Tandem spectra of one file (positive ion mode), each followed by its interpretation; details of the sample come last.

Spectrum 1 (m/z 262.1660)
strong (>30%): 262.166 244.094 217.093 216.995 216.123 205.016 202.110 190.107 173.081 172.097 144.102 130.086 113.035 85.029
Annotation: [M+H]+ of CAR 5:0;O, C12H23NO5 (rule-based lipid annotation). Only the carbons, unsaturation and extra oxygens of the chain are known. Observed at 36 s.
Annotated peaks: 85.029: C4H5O2+ (C8H19NO3 lost); 130.086: C6H12NO2+ (C6H12O3 lost); 144.102: C7H14NO2+ (C5H10O3 lost); 172.097: C8H14NO3+ (C4H10O2 lost); 173.081: C8H13O4+ (C4H11NO lost); 190.107: C8H16NO4+ (C4H8O lost); 216.123: C10H18NO4+ (C2H6O lost); 262.166: C12H24NO5+ precursor

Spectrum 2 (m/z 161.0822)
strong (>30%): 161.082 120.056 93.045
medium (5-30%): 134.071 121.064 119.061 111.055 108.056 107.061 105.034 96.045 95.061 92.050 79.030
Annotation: The ion is C8H9N4+. Estimated probability 0.97. Observed at 29 s.
Annotated peaks: 79.030: C4H3N2+ (C4H6N2 lost); 92.050: C6H6N+ (C2H3N3 lost); 93.045: C5H5N2+ (C3H4N2 lost); 95.061: C5H7N2+ (C3H2N2 lost); 107.061: C6H7N2+ (C2H2N2 lost); 108.056: C5H6N3+ (C3H3N lost); 119.061: C7H7N2+ (CH2N2 lost); 120.056: C6H6N3+ (C2H3N lost); 121.064: C6H7N3+•; 134.071: C7H8N3+ (HCN lost); 161.082: C8H9N4+ precursor

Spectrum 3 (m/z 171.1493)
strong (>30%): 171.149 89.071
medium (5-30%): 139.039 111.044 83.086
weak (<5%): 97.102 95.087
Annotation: Likely formula C9H18N2O ([M+H]+, ion C9H19N2O+). Estimated probability 0.91. Observed at 24 s.
Annotated peaks: 83.086: C6H11+ (C3H8N2O lost); 89.071: C3H9N2O+ (C6H10 lost); 95.087: C7H11+ (C2H8N2O lost); 171.149: C9H19N2O+ precursor
Chance of each structure for C9H18N2O [M+H]+: 3-Cyclohexyl-1,1-dimethylurea, CN(C)C(=O)NC1CCCCC1: 0.25; 1-Cyclohexyl-3-ethylurea, CCNC(=O)NC1CCCCC1: 0.05; not listed: 0.70

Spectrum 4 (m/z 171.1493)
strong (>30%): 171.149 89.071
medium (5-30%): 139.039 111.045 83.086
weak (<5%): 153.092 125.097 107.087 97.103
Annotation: Likely formula C9H18N2O ([M+H]+, ion C9H19N2O+). Estimated probability 0.91. Observed at 19 s.
Annotated peaks: 83.086: C6H11+ (C3H8N2O lost); 89.071: C3H9N2O+ (C6H10 lost); 171.149: C9H19N2O+ precursor
Chance of each structure for C9H18N2O [M+H]+: 3-Cyclohexyl-1,1-dimethylurea, CN(C)C(=O)NC1CCCCC1: 0.25; 1-Cyclohexyl-3-ethylurea, CCNC(=O)NC1CCCCC1: 0.05; not listed: 0.70

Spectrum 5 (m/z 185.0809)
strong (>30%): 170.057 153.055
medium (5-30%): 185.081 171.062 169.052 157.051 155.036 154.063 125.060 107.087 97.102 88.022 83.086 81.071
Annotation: Likely formula C9H12O4 ([M+H]+, ion C9H13O4+). Estimated probability 0.99. Observed at 22 s.
Annotated peaks: 83.086: C6H11+ (C3H2O4 lost); 107.087: C8H11+ (CH2O4 lost); 125.060: C7H9O2+ (C2H4O2 lost); 153.055: C8H9O3+ (CH4O lost); 154.063: C8H10O3+•; 170.057: C8H10O4+•; 185.081: C9H13O4+ precursor

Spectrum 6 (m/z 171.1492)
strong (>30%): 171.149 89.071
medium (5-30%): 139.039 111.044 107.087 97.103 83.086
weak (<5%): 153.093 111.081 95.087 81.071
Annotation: Likely formula C9H18N2O ([M+H]+, ion C9H19N2O+). Estimated probability 0.91. Observed at 30 s.
Annotated peaks: 83.086: C6H11+ (C3H8N2O lost); 89.071: C3H9N2O+ (C6H10 lost); 95.087: C7H11+ (C2H8N2O lost); 111.081: C7H11O+ (C2H8N2 lost); 171.149: C9H19N2O+ precursor
Chance of each structure for C9H18N2O [M+H]+: 3-Cyclohexyl-1,1-dimethylurea, CN(C)C(=O)NC1CCCCC1: 0.25; 1-Cyclohexyl-3-ethylurea, CCNC(=O)NC1CCCCC1: 0.05; not listed: 0.70

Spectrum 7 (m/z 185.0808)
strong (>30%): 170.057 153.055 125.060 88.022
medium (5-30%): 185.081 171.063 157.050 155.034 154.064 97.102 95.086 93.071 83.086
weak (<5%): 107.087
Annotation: Likely formula C9H12O4 ([M+H]+, ion C9H13O4+). Class: Phenols. Estimated probability 0.98. Observed at 27 s.
Annotated peaks: 83.086: C6H11+ (C3H2O4 lost); 95.086: C7H11+ (C2H2O4 lost); 97.102: C7H13+ (C2O4 lost); 107.087: C8H11+ (CH2O4 lost); 125.060: C7H9O2+ (C2H4O2 lost); 153.055: C8H9O3+ (CH4O lost); 154.064: C8H10O3+•; 155.034: C7H7O4+ (C2H6 lost); 157.050: C7H9O4+ (C2H4 lost); 170.057: C8H10O4+•; 185.081: C9H13O4+ precursor

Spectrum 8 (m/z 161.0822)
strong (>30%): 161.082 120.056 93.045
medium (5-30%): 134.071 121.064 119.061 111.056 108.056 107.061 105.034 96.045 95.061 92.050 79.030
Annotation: The ion is C8H9N4+. Estimated probability 0.97. Observed at 24 s.
Annotated peaks: 79.030: C4H3N2+ (C4H6N2 lost); 92.050: C6H6N+ (C2H3N3 lost); 93.045: C5H5N2+ (C3H4N2 lost); 95.061: C5H7N2+ (C3H2N2 lost); 107.061: C6H7N2+ (C2H2N2 lost); 108.056: C5H6N3+ (C3H3N lost); 119.061: C7H7N2+ (CH2N2 lost); 120.056: C6H6N3+ (C2H3N lost); 121.064: C6H7N3+•; 134.071: C7H8N3+ (HCN lost); 161.082: C8H9N4+ precursor

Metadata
Listed for the study as a whole: Homo sapiens, environmental samples
Acquired on: Orbitrap (Q-Exactive)
Preparation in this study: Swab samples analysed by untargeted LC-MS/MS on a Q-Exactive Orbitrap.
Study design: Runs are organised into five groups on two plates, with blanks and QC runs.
Sample: material: swab
Accession: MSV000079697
